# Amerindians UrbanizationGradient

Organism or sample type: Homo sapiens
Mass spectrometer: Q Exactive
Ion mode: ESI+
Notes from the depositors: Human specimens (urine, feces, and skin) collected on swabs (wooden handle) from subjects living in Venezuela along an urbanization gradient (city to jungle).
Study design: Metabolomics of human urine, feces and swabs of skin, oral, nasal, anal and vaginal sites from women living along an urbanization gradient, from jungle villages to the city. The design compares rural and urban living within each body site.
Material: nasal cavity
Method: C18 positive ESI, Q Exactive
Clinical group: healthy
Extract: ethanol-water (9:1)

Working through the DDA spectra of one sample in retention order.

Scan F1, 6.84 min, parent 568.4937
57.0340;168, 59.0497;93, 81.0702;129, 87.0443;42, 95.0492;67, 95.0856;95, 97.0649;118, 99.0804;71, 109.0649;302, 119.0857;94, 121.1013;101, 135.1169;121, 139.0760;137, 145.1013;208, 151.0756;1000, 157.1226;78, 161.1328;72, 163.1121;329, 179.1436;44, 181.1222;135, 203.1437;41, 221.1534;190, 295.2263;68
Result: Best formula C34H62O5 as [M+NH4]+; not identified further.
Peaks:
- 57.0340 = C3H5O+
- 59.0497 = C3H7O+
- 81.0702 = C6H9+
- 87.0443 = C4H7O2+
- 95.0492 = C6H7O+
- 95.0856 = C7H11+
- 97.0649 = C6H9O+
- 99.0804 = C6H11O+
- 109.0649 = C7H9O+
- 119.0857 = C9H11+
- 135.1169 = C10H15+
- 139.0760 = C8H11O2+
- 145.1013 = C11H13+
- 151.0756 = C9H11O2+
- 157.1226 = C9H17O2+
- 161.1328 = C12H17+
- 163.1121 = C11H15O+
- 179.1436 = C12H19O+
- 181.1222 = C11H17O2+
- 203.1437 = C14H19O+
- 221.1534 = C14H21O2+
- 295.2263 = C18H31O3+

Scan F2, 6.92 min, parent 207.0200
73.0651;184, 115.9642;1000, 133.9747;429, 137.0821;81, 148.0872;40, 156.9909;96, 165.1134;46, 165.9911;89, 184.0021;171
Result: No annotation.

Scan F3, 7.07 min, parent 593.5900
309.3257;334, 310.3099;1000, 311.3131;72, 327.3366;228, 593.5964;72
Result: No confident match or formula.

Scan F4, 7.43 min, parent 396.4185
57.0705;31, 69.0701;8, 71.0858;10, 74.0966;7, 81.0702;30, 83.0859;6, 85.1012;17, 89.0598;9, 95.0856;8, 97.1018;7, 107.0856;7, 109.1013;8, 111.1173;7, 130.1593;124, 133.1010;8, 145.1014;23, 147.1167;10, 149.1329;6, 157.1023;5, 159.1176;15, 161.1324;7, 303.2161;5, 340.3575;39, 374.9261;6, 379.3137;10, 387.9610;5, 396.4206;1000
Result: C26H54NO+; most likely C26H53NO as [M+H]+. No structure assigned. Class: Fatty Acyls.
Candidates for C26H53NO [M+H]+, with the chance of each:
- N,N-dibutyloctadecanamide, CCCCCCCCCCCCCCCCCC(=O)N(CCCC)CCCC, p=0.34
- N,N-bis(2-methylpropyl)octadecanamide, CCCCCCCCCCCCCCCCCC(=O)N(CC(C)C)CC(C)C, p=0.07
- none of these, p=0.59
Peaks:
- 57.0705 = C4H9+
- 69.0701 = C5H9+
- 71.0858 = C5H11+
- 74.0966 = C4H12N+
- 81.0702 = C6H9+
- 83.0859 = C6H11+
- 85.1012 = C6H13+
- 95.0856 = C7H11+
- 97.1018 = C7H13+
- 107.0856 = C8H11+
- 109.1013 = C8H13+
- 111.1173 = C8H15+
- 130.1593 = C8H20N+
- 149.1329 = C11H17+
- 340.3575 = C22H46NO+ loss of C4H8
- 396.4206 = C26H54NO+ precursor

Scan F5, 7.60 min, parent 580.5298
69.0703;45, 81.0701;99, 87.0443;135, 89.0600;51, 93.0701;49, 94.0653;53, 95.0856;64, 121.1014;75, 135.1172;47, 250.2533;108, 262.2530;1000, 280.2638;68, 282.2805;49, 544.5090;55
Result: Composition C36H70NO4+; not identified further. Class: Fatty Acyls.
Peaks:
- 69.0703 = C5H9+
- 81.0701 = C6H9+
- 87.0443 = C4H7O2+
- 93.0701 = C7H9+
- 94.0653 = C6H8N+
- 95.0856 = C7H11+
- 135.1172 = C10H15+
- 250.2533 = C17H32N+
- 262.2530 = C18H32N+
- 280.2638 = C18H34NO+
- 282.2805 = C18H36NO+
- 544.5090 = C36H66NO2+ loss of 2 H2O

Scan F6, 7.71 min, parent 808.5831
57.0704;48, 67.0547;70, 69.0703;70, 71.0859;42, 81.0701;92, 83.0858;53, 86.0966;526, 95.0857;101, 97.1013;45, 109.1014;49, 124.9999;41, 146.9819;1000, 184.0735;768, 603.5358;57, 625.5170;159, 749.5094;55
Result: Tentative composition C44H84NNaO8P+.
Peaks:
- 57.0704 = C4H9+
- 67.0547 = C5H7+
- 69.0703 = C5H9+
- 71.0859 = C5H11+
- 81.0701 = C6H9+
- 83.0858 = C6H11+
- 86.0966 = C5H12N+
- 95.0857 = C7H11+
- 97.1013 = C7H13+
- 109.1014 = C8H13+
- 146.9819 = C2H5NaO4P+
- 749.5094 = C41H75NaO8P+ loss of C3H9N
